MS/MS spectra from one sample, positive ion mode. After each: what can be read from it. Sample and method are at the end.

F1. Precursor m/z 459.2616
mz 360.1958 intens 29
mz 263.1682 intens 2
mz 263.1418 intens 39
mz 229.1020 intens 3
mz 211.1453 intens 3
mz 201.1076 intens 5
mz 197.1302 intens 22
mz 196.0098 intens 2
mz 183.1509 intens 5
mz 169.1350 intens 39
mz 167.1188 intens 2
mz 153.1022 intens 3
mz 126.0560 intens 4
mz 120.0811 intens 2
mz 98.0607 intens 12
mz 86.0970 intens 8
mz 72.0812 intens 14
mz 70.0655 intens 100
Ion C24H35N4O5+, likely [M+H]+ of C24H34N4O5; structure open. Likely class: Polypeptides. Confidence 0.97. Elutes at 4.2 min.
Peaks: 70.0655 C4H8N+; 72.0812 C4H10N+; 86.0970 C5H12N+; 98.0607 C5H8NO+; 126.0560 C6H8NO2+; 263.1418 C17H17N3+•; 360.1958 C22H24N4O+•
Possible structures for C24H34N4O5 [M+H]+ (probability): CC(C)C(N)C(=O)N1CCCC1C(=O)N1CCCC1C(=O)NC(Cc1ccccc1)C(=O)O (in silico) 22%; other 78%

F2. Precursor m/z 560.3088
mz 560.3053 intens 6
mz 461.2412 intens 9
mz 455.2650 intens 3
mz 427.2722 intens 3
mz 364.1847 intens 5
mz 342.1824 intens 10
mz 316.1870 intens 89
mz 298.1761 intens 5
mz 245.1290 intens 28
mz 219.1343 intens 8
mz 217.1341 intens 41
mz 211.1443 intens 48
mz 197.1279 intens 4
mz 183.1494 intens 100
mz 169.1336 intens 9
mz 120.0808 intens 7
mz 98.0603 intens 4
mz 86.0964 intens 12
Ion C28H42N5O7+, likely [M+H]+ of C28H41N5O7; structure open. Confidence 0.98. Elutes at 4.2 min.
Peaks: 86.0964 C5H12N+; 120.0808 C8H10N+; 169.1336 C9H17N2O+; 183.1494 C10H19N2O+; 197.1279 C10H17N2O2+; 211.1443 C11H19N2O2+; 217.1341 C13H17N2O+; 219.1343 C9H19N2O4+; 245.1290 C14H17N2O2+; 298.1761 C14H24N3O4+; 316.1870 C14H26N3O5+; 560.3053 C28H42N5O7+ precursor
Possible structures for C28H41N5O7 [M+H]+ (probability): CCC(C)C(NC(=O)C1CCCN1C(=O)C(Cc1ccccc1)NC(=O)C1CCCN1)C(=O)NC(CO)C(=O)O (in silico) 13%; other 87%

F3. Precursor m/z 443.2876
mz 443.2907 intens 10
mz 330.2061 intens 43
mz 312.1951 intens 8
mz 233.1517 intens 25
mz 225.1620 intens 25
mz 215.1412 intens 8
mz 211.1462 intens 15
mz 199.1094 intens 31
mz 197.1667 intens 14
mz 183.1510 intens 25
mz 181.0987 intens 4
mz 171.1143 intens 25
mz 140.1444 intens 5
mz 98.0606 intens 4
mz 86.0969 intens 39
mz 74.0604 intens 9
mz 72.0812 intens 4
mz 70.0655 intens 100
Ion C21H39N4O6+, likely [M+H]+ of C21H38N4O6; structure open. Confidence 0.98. Elutes at 4.2 min.
Peaks: 70.0655 C4H8N+; 72.0812 C4H10N+; 74.0604 C3H8NO+; 86.0969 C5H12N+; 98.0606 C5H8NO+; 233.1517 C13H19N3O+•; 312.1951 C20H26NO2+; 330.2061 C20H28NO3+; 443.2907 C21H39N4O6+ precursor

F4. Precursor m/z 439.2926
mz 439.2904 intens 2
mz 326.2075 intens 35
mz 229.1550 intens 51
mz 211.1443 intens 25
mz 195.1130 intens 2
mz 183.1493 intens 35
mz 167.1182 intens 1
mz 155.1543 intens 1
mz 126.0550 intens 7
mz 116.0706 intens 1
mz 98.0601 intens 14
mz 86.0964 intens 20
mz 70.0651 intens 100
Ion C22H39N4O5+, likely [M+H]+ of C22H38N4O5; structure open. Confidence 1.00. Elutes at 4.3 min.
Peaks: 70.0651 C4H8N+; 86.0964 C5H12N+; 98.0601 C5H8NO+; 126.0550 C6H8NO2+; 183.1493 C10H19N2O+; 211.1443 C11H19N2O2+; 229.1550 C11H21N2O3+; 326.2075 C16H28N3O4+; 439.2904 C22H39N4O5+ precursor
Possible structures for C22H38N4O5 [M+H]+ (probability): CC(C)CC(N)C(=O)N1CCCC1C(=O)N1CCCC1C(=O)NC(CC(C)C)C(=O)O 4%; CCC(C)C(NC(=O)C1CCCN1C(=O)C1CCCN1C(=O)C(N)CC(C)C)C(=O)O (in silico) 4%; CCC(C)C(N)C(=O)N1CCCC1C(=O)N1CCCC1C(=O)NC(C(=O)O)C(C)CC (in silico) 3%; CCC(C)C(N)C(=O)N1CCCC1C(=O)N1CCCC1C(=O)NC(CC(C)C)C(=O)O (in silico) 3%; other 86%

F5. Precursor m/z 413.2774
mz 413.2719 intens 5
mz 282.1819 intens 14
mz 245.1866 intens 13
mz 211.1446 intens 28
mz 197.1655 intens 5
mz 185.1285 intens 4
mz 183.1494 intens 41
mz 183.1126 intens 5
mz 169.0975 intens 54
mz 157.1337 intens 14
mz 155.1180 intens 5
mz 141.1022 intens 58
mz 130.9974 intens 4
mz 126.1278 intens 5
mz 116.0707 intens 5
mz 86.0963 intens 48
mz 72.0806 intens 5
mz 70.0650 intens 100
Ion C20H37N4O5+, likely [M+H]+ of C20H36N4O5; structure open. Confidence 0.99. Elutes at 4.3 min.
Peaks: 70.0650 C4H8N+; 72.0806 C4H10N+; 86.0963 C5H12N+; 116.0707 C5H10NO2+; 126.1278 C8H16N+; 141.1022 C7H13N2O+; 155.1180 C8H15N2O+; 157.1337 C8H17N2O+; 169.0975 C8H13N2O2+; 183.1126 C9H15N2O2+; 183.1494 C10H19N2O+; 197.1655 C11H21N2O+; 211.1446 C11H19N2O2+; 245.1866 C12H25N2O3+; 282.1819 C14H24N3O3+; 413.2719 C20H37N4O5+ precursor

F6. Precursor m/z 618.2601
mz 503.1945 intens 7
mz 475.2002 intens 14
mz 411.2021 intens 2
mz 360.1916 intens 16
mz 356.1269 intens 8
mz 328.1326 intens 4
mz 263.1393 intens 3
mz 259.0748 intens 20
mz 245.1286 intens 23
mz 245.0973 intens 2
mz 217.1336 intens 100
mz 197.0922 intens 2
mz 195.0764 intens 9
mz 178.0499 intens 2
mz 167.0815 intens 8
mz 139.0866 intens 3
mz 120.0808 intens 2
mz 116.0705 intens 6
Ion C29H40N5O8S+, likely [M+H]+ of C29H39N5O8S; structure open. Confidence 0.95. Elutes at 4.3 min.
Peaks: 116.0705 C5H10NO2+; 167.0815 C8H11N2O2+; 195.0764 C9H11N2O3+; 217.1336 C13H17N2O+; 245.1286 C14H17N2O2+; 356.1269 C15H22N3O5S+; 475.2002 C23H31N4O5S+
Possible structures for C29H39N5O8S [M+H]+ (probability): CS(=O)CCC(NC(=O)C1CCC(=O)N1)C(=O)N1CCCC1C(=O)NC(Cc1ccccc1)C(=O)N1CCCC1C(=O)O (in silico) 12%; other 88%

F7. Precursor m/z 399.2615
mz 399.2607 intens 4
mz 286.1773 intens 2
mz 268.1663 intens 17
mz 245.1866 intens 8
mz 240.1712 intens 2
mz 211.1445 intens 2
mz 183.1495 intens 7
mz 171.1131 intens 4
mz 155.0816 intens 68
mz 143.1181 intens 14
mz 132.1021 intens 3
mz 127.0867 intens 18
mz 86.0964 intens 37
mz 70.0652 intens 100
Ion C19H35N4O5+, likely [M+H]+ of C19H34N4O5; structure open. Confidence 0.99. Elutes at 4.3 min.
Peaks: 70.0652 C4H8N+; 86.0964 C5H12N+; 127.0867 C6H11N2O+; 143.1181 C7H15N2O+; 155.0816 C7H11N2O2+; 183.1495 C10H19N2O+; 245.1866 C12H25N2O3+; 268.1663 C13H22N3O3+; 399.2607 C19H35N4O5+ precursor

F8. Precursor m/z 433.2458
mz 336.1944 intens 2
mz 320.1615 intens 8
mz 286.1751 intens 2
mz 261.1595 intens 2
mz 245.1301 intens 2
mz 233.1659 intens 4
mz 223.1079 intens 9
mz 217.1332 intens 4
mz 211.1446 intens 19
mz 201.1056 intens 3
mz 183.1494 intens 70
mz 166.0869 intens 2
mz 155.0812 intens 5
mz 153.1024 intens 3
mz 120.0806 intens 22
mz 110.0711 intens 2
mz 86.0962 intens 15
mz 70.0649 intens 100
Ion C22H33N4O5+, likely [M+H]+ of C22H32N4O5; structure open. Likely class: Polypeptides. Confidence 0.97. Elutes at 4.3 min.
Peaks: 70.0649 C4H8N+; 86.0962 C5H12N+; 120.0806 C8H10N+; 155.0812 C7H11N2O2+; 183.1494 C10H19N2O+; 211.1446 C11H19N2O2+; 217.1332 C13H17N2O+; 223.1079 C11H15N2O3+; 320.1615 C16H22N3O4+
Possible structures for C22H32N4O5 [M+H]+ (probability): CCC(C)C(N)C(=O)N1CCCC1C(=O)NC(Cc1ccccc1)C(=O)NCC(=O)O (in silico) 13%; CC(C)CC(N)C(=O)N1CCCC1C(=O)NC(Cc1ccccc1)C(=O)NCC(=O)O (in silico) 7%; other 80%

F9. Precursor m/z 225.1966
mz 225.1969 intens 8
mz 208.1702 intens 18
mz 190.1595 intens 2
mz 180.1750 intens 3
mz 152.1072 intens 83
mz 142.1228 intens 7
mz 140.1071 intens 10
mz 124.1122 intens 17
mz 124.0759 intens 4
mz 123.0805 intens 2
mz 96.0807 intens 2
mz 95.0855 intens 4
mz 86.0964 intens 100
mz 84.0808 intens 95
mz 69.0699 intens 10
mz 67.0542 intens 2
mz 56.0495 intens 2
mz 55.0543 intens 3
Ion C13H25N2O+, likely [M+H]+ of C13H24N2O; structure open. Confidence 0.90. Elutes at 4.4 min.
Peaks: 69.0699 C5H9+; 84.0808 C5H10N+; 86.0964 C5H12N+; 124.0759 C7H10NO+; 124.1122 C8H14N+; 140.1071 C8H14NO+; 142.1228 C8H16NO+; 152.1072 C9H14NO+; 208.1702 C13H22NO+; 225.1969 C13H25N2O+ precursor

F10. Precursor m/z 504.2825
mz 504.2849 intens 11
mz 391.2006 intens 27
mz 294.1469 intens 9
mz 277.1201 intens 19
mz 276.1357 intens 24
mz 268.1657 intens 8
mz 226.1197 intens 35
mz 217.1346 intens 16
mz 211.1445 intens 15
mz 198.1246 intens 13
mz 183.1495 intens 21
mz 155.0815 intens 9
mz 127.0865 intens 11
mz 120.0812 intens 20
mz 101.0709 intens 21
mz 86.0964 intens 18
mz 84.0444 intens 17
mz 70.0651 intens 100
Ion C25H38N5O6+, likely [M+H]+ of C25H37N5O6; structure open. Confidence 0.97. Elutes at 4.4 min.
Peaks: 70.0651 C4H8N+; 84.0444 C4H6NO+; 86.0964 C5H12N+; 101.0709 C4H9N2O+; 120.0812 C8H10N+; 127.0865 C6H11N2O+; 155.0815 C7H11N2O2+; 183.1495 C10H19N2O+; 198.1246 C9H16N3O2+; 211.1445 C11H19N2O2+; 217.1346 C13H17N2O+; 268.1657 C13H22N3O3+; 277.1201 C17H15N3O+•; 504.2849 C25H38N5O6+ precursor

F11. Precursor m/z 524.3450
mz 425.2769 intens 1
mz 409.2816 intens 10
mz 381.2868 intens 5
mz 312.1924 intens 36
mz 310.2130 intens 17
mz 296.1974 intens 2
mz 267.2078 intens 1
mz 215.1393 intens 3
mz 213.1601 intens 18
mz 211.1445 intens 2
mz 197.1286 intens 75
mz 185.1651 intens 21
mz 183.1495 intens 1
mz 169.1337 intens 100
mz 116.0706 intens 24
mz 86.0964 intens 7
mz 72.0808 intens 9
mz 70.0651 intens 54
Ion C26H46N5O6+, likely [M+H]+ of C26H45N5O6; structure open. Confidence 1.00. Elutes at 4.4 min.
Peaks: 70.0651 C4H8N+; 72.0808 C4H10N+; 86.0964 C5H12N+; 116.0706 C5H10NO2+; 169.1337 C9H17N2O+; 185.1651 C10H21N2O+; 197.1286 C10H17N2O2+; 213.1601 C11H21N2O2+; 310.2130 C16H28N3O3+; 312.1924 C15H26N3O4+; 381.2868 C20H37N4O3+; 409.2816 C21H37N4O4+
Possible structures for C26H45N5O6 [M+H]+ (probability): CC(C)CC(NC(=O)C(N)C(C)C)C(=O)N1CCCC1C(=O)NC(C(=O)N1CCCC1C(=O)O)C(C)C 57%; CCC(C)C(NC(=O)C(N)C(C)C)C(=O)N1CCCC1C(=O)NC(C(=O)N1CCCC1C(=O)O)C(C)C (in silico) 3%; other 40%

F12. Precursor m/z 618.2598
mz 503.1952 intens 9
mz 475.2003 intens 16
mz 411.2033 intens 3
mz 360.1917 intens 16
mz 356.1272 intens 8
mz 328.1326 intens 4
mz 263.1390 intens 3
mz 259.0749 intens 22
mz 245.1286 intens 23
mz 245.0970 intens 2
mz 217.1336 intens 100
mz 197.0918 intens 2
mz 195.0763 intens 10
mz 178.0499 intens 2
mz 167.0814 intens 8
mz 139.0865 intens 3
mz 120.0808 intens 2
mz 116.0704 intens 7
Ion C29H40N5O8S+, likely [M+H]+ of C29H39N5O8S; structure open. Confidence 0.95. Elutes at 4.4 min.
Peaks: 116.0704 C5H10NO2+; 167.0814 C8H11N2O2+; 195.0763 C9H11N2O3+; 217.1336 C13H17N2O+; 245.1286 C14H17N2O2+; 356.1272 C15H22N3O5S+; 475.2003 C23H31N4O5S+; 503.1952 C24H31N4O6S+
Possible structures for C29H39N5O8S [M+H]+ (probability): CS(=O)CCC(NC(=O)C1CCC(=O)N1)C(=O)N1CCCC1C(=O)NC(Cc1ccccc1)C(=O)N1CCCC1C(=O)O (in silico) 12%; other 88%

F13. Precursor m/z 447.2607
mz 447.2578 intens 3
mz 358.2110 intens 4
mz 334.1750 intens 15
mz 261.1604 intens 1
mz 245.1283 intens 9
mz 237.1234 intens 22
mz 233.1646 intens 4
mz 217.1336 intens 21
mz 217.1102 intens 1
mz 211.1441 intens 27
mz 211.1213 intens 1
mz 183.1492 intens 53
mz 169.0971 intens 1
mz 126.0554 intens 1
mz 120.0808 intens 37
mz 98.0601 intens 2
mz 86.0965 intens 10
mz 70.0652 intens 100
Ion C23H35N4O5+, likely [M+H]+ of C23H34N4O5; structure open. Confidence 0.97. Elutes at 4.4 min.
Peaks: 70.0652 C4H8N+; 86.0965 C5H12N+; 120.0808 C8H10N+; 183.1492 C10H19N2O+; 211.1441 C11H19N2O2+; 217.1336 C13H17N2O+; 237.1234 C12H17N2O3+; 245.1283 C14H17N2O2+; 334.1750 C17H24N3O4+; 358.2110 C20H28N3O3+; 447.2578 C23H35N4O5+ precursor
Possible structures for C23H34N4O5 [M+H]+ (probability): CC(C)CC(NC(=O)C1CCCN1C(=O)C(N)Cc1ccccc1)C(=O)NC(C)C(=O)O (in silico) 15%; CCC(C)C(NC(=O)C1CCCN1C(=O)C(N)Cc1ccccc1)C(=O)NC(C)C(=O)O (in silico) 5%; other 80%

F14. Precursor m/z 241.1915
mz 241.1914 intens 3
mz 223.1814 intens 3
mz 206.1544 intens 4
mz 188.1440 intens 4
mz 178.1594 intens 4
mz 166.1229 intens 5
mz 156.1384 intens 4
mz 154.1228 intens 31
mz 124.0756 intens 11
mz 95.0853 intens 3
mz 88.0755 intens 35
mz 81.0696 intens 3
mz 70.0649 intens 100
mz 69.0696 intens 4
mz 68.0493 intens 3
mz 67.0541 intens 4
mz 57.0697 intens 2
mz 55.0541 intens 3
Composition C13H25N2O2+; not identified further. Confidence 1.00. Elutes at 4.4 min.
Peaks: 69.0696 C5H9+; 70.0649 C4H8N+; 88.0755 C4H10NO+; 124.0756 C7H10NO+; 154.1228 C9H16NO+; 156.1384 C9H18NO+; 166.1229 C10H16NO+; 178.1594 C12H20N+; 188.1440 C13H18N+; 206.1544 C13H20NO+; 241.1914 C13H25N2O2+ precursor

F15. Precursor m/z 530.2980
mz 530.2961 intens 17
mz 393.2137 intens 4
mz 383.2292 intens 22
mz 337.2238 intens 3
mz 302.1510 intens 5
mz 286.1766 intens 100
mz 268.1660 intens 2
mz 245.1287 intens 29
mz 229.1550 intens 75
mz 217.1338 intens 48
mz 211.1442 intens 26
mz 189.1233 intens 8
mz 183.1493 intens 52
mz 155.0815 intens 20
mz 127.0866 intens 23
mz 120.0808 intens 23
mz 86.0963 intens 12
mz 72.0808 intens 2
Ion C27H40N5O6+, likely [M+H]+ of C27H39N5O6; structure open. Likely class: Polypeptides. Confidence 0.95. Elutes at 4.4 min.
Peaks: 86.0963 C5H12N+; 120.0808 C8H10N+; 127.0866 C6H11N2O+; 155.0815 C7H11N2O2+; 183.1493 C10H19N2O+; 189.1233 C8H17N2O3+; 211.1442 C11H19N2O2+; 217.1338 C13H17N2O+; 229.1550 C11H21N2O3+; 245.1287 C14H17N2O2+; 286.1766 C13H24N3O4+; 302.1510 C16H20N3O3+; 383.2292 C18H31N4O5+; 530.2961 C27H40N5O6+ precursor
Possible structures for C27H39N5O6 [M+H]+ (probability): CCC(C)C(NC(=O)C1CCCN1C(=O)CNC(=O)C1CCCN1C(=O)C(N)Cc1ccccc1)C(=O)O 30%; CC(C)CC(NC(=O)C1CCCN1C(=O)CNC(=O)C1CCCN1C(=O)C(N)Cc1ccccc1)C(=O)O (in silico) 7%; other 63%

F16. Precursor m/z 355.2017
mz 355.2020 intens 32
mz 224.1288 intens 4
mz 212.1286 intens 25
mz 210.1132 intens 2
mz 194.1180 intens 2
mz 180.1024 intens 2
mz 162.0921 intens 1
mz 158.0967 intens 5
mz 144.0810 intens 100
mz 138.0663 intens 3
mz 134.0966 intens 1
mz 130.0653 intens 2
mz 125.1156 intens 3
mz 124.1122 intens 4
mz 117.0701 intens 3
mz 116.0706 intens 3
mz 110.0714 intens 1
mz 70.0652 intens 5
Neutral formula C21H26N2O3 ([M+H]+); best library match Yohimbine, SMILES COC(=O)C1C(O)CCC2CN3CCc4c([nH]c5ccccc45)C3CC21. A positional isomer or stereoisomer could give the same spectrum. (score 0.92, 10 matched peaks). Elutes at 4.5 min.
Peaks: 117.0701 C9H9+; 130.0653 C9H8N+ indolylmethyl (quinolinium); 134.0966 C9H12N+; 144.0810 C10H10N+; 158.0967 C11H12N+; 162.0921 C10H12NO+; 180.1024 C10H14NO2+; 194.1180 C11H16NO2+; 212.1286 C11H18NO3+; 224.1288 C12H18NO3+; 355.2020 C21H27N2O3+ precursor

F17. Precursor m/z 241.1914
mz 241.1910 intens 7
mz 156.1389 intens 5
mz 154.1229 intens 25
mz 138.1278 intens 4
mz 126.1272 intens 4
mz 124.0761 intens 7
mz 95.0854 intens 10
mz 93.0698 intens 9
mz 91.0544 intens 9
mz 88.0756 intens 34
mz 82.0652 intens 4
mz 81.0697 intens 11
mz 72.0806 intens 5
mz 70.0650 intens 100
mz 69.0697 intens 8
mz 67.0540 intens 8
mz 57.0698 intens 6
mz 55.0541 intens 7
Ion C13H25N2O2+, likely [M+H]+ of C13H24N2O2; structure open. Confidence 0.81. Elutes at 4.5 min.
Peaks: 55.0541 C4H7+; 57.0698 C4H9+; 67.0540 C5H7+; 69.0697 C5H9+; 70.0650 C4H8N+; 72.0806 C4H10N+; 81.0697 C6H9+; 82.0652 C5H8N+; 88.0756 C4H10NO+; 91.0544 C7H7+; 93.0698 C7H9+; 95.0854 C7H11+; 124.0761 C7H10NO+; 154.1229 C9H16NO+; 156.1389 C9H18NO+; 241.1910 C13H25N2O2+ precursor

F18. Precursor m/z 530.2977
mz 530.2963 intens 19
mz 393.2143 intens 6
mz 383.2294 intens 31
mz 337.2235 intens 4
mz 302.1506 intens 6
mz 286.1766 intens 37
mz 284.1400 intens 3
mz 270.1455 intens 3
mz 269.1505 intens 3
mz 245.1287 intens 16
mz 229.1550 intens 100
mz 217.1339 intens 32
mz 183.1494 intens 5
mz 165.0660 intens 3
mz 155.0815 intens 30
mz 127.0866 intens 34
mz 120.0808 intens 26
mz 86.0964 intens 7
Ion C27H40N5O6+, likely [M+H]+ of C27H39N5O6; structure open. Confidence 0.99. Elutes at 4.5 min.
Peaks: 86.0964 C5H12N+; 120.0808 C8H10N+; 127.0866 C6H11N2O+; 155.0815 C7H11N2O2+; 183.1494 C10H19N2O+; 217.1339 C13H17N2O+; 229.1550 C11H21N2O3+; 245.1287 C14H17N2O2+; 286.1766 C13H24N3O4+; 302.1506 C16H20N3O3+; 383.2294 C18H31N4O5+; 393.2143 C19H29N4O5+; 530.2963 C27H40N5O6+ precursor
Possible structures for C27H39N5O6 [M+H]+ (probability): CCC(C)C(NC(=O)C1CCCN1C(=O)CNC(=O)C1CCCN1C(=O)C(N)Cc1ccccc1)C(=O)O 30%; CC(C)CC(NC(=O)C1CCCN1C(=O)CNC(=O)C1CCCN1C(=O)C(N)Cc1ccccc1)C(=O)O (in silico) 7%; other 63%

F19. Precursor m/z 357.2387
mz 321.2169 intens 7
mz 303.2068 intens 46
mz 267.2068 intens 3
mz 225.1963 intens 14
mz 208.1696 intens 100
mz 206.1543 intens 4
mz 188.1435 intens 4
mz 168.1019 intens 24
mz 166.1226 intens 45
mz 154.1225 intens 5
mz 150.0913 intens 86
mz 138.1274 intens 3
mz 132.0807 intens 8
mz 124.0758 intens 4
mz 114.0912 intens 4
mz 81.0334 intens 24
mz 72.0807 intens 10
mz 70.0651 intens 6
Ion C18H33N2O5+, likely [M+H]+ of C18H32N2O5; structure open. Confidence 0.92. Elutes at 4.5 min.
Peaks: 70.0651 C4H8N+; 72.0807 C4H10N+; 81.0334 C5H5O+; 124.0758 C7H10NO+; 132.0807 C9H10N+; 150.0913 C9H12NO+; 154.1225 C9H16NO+; 166.1226 C10H16NO+; 168.1019 C9H14NO2+; 206.1543 C13H20NO+; 208.1696 C13H22NO+; 225.1963 C13H25N2O+; 303.2068 C18H27N2O2+; 321.2169 C18H29N2O3+
Possible structures for C18H32N2O5 [M+H]+ (probability): CC(C)C12CN3CC(C(C)C)(CN(C1)C3C(O)C(O)C(O)CO)C2=O 7%; CCCC12CN3CC(CCC)(CN(C1)C3C(O)C(O)C(O)CO)C2=O 6%; other 87%

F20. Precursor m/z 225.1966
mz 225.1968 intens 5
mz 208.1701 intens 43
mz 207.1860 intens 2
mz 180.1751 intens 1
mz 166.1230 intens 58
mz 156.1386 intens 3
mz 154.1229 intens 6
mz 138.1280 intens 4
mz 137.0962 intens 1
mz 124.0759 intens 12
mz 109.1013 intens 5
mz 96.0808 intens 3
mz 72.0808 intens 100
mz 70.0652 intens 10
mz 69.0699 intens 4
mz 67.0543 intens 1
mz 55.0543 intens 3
Ion C13H25N2O+, likely [M+H]+ of C13H24N2O; structure open. Confidence 0.71. Elutes at 4.6 min.
Peaks: 69.0699 C5H9+; 70.0652 C4H8N+; 72.0808 C4H10N+; 109.1013 C8H13+; 124.0759 C7H10NO+; 138.1280 C9H16N+; 154.1229 C9H16NO+; 166.1230 C10H16NO+; 208.1701 C13H22NO+; 225.1968 C13H25N2O+ precursor

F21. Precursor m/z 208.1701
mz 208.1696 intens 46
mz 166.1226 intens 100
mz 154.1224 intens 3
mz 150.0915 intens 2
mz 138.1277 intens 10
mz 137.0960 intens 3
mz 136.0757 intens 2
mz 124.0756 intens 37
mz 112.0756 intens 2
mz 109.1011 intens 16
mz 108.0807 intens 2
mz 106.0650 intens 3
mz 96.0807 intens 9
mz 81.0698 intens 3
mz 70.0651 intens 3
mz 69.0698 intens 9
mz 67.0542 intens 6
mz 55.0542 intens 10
Composition C13H22NO+; not identified further. Confidence 0.99. Elutes at 4.6 min.
Peaks: 55.0542 C4H7+; 67.0542 C5H7+; 69.0698 C5H9+; 96.0807 C6H10N+; 109.1011 C8H13+; 124.0756 C7H10NO+; 138.1277 C9H16N+; 166.1226 C10H16NO+; 208.1696 C13H22NO+ precursor

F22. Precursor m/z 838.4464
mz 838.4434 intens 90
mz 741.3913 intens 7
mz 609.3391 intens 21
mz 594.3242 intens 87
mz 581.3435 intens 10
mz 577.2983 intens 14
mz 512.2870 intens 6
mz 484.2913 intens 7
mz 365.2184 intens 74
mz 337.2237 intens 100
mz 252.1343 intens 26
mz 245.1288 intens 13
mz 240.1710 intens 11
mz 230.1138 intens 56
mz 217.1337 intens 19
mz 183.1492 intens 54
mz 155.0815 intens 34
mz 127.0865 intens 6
Ion C41H60N9O10+, likely [M+H]+ of C41H59N9O10; structure open. Confidence 0.96. Elutes at 4.6 min.
Peaks: 127.0865 C6H11N2O+; 155.0815 C7H11N2O2+; 183.1492 C10H19N2O+; 217.1337 C13H17N2O+; 240.1710 C12H22N3O2+; 245.1288 C14H17N2O2+; 252.1343 C12H18N3O3+; 741.3913 C36H53N8O9+; 838.4434 C41H60N9O10+ precursor
Possible structures for C41H59N9O10 [M+H]+ (probability): CCC(C)C(NC(=O)C1CCCN1C(=O)CNC(=O)C1CCCN1C(=O)C(Cc1ccccc1)NC(=O)C1CCCN1)C(=O)N1CCCC1C(=O)NC(CC(N)=O)C(=O)O 52%; CC(C)CC(NC(=O)C1CCCN1C(=O)CNC(=O)C1CCCN1C(=O)C(Cc1ccccc1)NC(=O)C1CCCN1)C(=O)N1CCCC1C(=O)NC(CC(N)=O)C(=O)O (in silico) 5%; other 43%

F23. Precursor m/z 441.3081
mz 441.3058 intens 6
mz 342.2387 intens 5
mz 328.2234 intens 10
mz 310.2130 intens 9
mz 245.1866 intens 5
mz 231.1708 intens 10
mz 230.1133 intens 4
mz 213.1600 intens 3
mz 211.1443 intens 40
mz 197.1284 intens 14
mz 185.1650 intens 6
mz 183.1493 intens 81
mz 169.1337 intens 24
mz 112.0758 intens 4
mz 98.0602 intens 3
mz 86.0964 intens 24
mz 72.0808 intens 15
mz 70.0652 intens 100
Ion C22H41N4O5+, likely [M+H]+ of C22H40N4O5; structure open. Confidence 0.92. Elutes at 4.7 min.
Peaks: 70.0652 C4H8N+; 72.0808 C4H10N+; 86.0964 C5H12N+; 112.0758 C6H10NO+; 169.1337 C9H17N2O+; 183.1493 C10H19N2O+; 185.1650 C10H21N2O+; 197.1284 C10H17N2O2+; 211.1443 C11H19N2O2+; 230.1133 C9H16N3O4+; 231.1708 C11H23N2O3+; 245.1866 C12H25N2O3+; 310.2130 C16H28N3O3+; 328.2234 C16H30N3O4+; 342.2387 C17H32N3O4+; 441.3058 C22H41N4O5+ precursor

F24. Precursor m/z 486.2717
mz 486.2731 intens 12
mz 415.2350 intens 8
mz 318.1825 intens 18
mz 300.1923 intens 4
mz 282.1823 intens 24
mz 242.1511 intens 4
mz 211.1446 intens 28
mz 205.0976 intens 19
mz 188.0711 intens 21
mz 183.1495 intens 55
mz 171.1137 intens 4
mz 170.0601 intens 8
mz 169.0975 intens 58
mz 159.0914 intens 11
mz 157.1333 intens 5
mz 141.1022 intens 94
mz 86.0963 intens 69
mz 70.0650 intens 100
Ion C25H36N5O5+, likely [M+H]+ of C25H35N5O5; structure open. Likely class: Polypeptides. Confidence 0.97. Elutes at 4.7 min.
Peaks: 70.0650 C4H8N+; 86.0963 C5H12N+; 141.1022 C7H13N2O+; 157.1333 C8H17N2O+; 159.0914 C10H11N2+; 169.0975 C8H13N2O2+; 170.0601 C11H8NO+; 183.1495 C10H19N2O+; 188.0711 C11H10NO2+; 205.0976 C11H13N2O2+; 211.1446 C11H19N2O2+; 415.2350 C22H31N4O4+; 486.2731 C25H36N5O5+ precursor

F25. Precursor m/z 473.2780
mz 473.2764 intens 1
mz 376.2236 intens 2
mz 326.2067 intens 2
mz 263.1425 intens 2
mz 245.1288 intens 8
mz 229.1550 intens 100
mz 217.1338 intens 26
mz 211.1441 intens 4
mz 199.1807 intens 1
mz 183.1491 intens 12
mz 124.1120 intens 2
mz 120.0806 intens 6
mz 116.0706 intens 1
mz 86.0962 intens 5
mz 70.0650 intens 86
Composition C25H37N4O5+; not identified further. Confidence 0.94. Elutes at 4.8 min.
Peaks: 70.0650 C4H8N+; 86.0962 C5H12N+; 120.0806 C8H10N+; 183.1491 C10H19N2O+; 211.1441 C11H19N2O2+; 217.1338 C13H17N2O+; 229.1550 C11H21N2O3+; 245.1288 C14H17N2O2+; 473.2764 C25H37N4O5+ precursor

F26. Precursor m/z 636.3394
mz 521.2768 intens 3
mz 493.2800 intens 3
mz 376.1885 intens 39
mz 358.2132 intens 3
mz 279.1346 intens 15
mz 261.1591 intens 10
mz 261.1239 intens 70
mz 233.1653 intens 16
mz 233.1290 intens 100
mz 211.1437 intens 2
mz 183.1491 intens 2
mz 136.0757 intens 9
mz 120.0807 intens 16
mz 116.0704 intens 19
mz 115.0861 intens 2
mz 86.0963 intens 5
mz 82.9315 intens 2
Ion C34H46N5O7+, likely [M+H]+ of C34H45N5O7; structure open. Confidence 1.00. Elutes at 4.8 min.
Peaks: 86.0963 C5H12N+; 116.0704 C5H10NO2+; 120.0807 C8H10N+; 136.0757 C8H10NO+; 233.1290 C13H17N2O2+; 233.1653 C14H21N2O+; 261.1239 C14H17N2O3+; 261.1591 C15H21N2O2+; 279.1346 C14H19N2O4+
Possible structures for C34H45N5O7 [M+H]+ (probability): CC(C)CC(NC(=O)C(N)Cc1ccccc1)C(=O)N1CCCC1C(=O)NC(Cc1ccc(O)cc1)C(=O)N1CCCC1C(=O)O (in silico) 6%; CCC(C)C(NC(=O)C(N)Cc1ccccc1)C(=O)N1CCCC1C(=O)NC(Cc1ccc(O)cc1)C(=O)N1CCCC1C(=O)O (in silico) 5%; other 89%

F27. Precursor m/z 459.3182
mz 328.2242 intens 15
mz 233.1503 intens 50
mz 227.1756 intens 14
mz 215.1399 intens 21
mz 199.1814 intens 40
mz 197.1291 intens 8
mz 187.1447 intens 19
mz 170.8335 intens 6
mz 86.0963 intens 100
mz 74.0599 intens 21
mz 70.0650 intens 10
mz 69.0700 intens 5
Ion C22H43N4O6+, likely [M+H]+ of C22H42N4O6; structure open. Confidence 0.99. Elutes at 4.8 min.
Peaks: 69.0700 C5H9+; 70.0650 C4H8N+; 74.0599 C3H8NO+; 86.0963 C5H12N+; 187.1447 C9H19N2O2+; 197.1291 C10H17N2O2+; 199.1814 C11H23N2O+; 215.1399 C10H19N2O3+; 227.1756 C12H23N2O2+; 233.1503 C10H21N2O4+; 328.2242 C16H30N3O4+

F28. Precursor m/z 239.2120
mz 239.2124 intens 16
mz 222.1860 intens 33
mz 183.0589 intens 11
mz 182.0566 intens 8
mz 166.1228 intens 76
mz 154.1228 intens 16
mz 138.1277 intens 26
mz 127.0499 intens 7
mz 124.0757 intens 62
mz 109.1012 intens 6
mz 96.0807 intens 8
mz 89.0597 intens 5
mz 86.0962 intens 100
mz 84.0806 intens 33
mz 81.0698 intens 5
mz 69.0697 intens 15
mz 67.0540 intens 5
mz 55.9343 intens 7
Composition C14H27N2O+; not identified further. Confidence 0.95. Elutes at 4.8 min.
Peaks: 67.0540 C5H7+; 69.0697 C5H9+; 81.0698 C6H9+; 84.0806 C5H10N+; 86.0962 C5H12N+; 96.0807 C6H10N+; 109.1012 C8H13+; 124.0757 C7H10NO+; 138.1277 C9H16N+; 154.1228 C9H16NO+; 166.1228 C10H16NO+; 222.1860 C14H24NO+; 239.2124 C14H27N2O+ precursor

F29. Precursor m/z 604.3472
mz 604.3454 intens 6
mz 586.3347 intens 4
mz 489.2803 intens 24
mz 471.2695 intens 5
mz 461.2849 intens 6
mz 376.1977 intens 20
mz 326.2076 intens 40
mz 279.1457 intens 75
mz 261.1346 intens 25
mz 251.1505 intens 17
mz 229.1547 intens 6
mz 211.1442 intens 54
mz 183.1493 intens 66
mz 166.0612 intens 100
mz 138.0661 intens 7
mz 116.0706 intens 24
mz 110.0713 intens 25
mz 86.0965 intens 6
Ion C29H46N7O7+, likely [M+H]+ of C29H45N7O7; structure open. Likely class: Polypeptides. Confidence 0.99. Elutes at 4.9 min.
Peaks: 86.0965 C5H12N+; 110.0713 C5H8N3+; 116.0706 C5H10NO2+; 138.0661 C6H8N3O+; 166.0612 C7H8N3O2+; 183.1493 C10H19N2O+; 211.1442 C11H19N2O2+; 229.1547 C11H21N2O3+; 251.1505 C12H19N4O2+; 261.1346 C13H17N4O2+; 279.1457 C13H19N4O3+; 376.1977 C18H26N5O4+; 489.2803 C24H37N6O5+; 586.3347 C29H44N7O6+; 604.3454 C29H46N7O7+ precursor

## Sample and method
Organism or sample type: Burkholderia
Instrument: Orbitrap ID-X
Extract: butanol
Medium: M20
Method: Orbitrap ID-X LC-MS/MS
Dataset: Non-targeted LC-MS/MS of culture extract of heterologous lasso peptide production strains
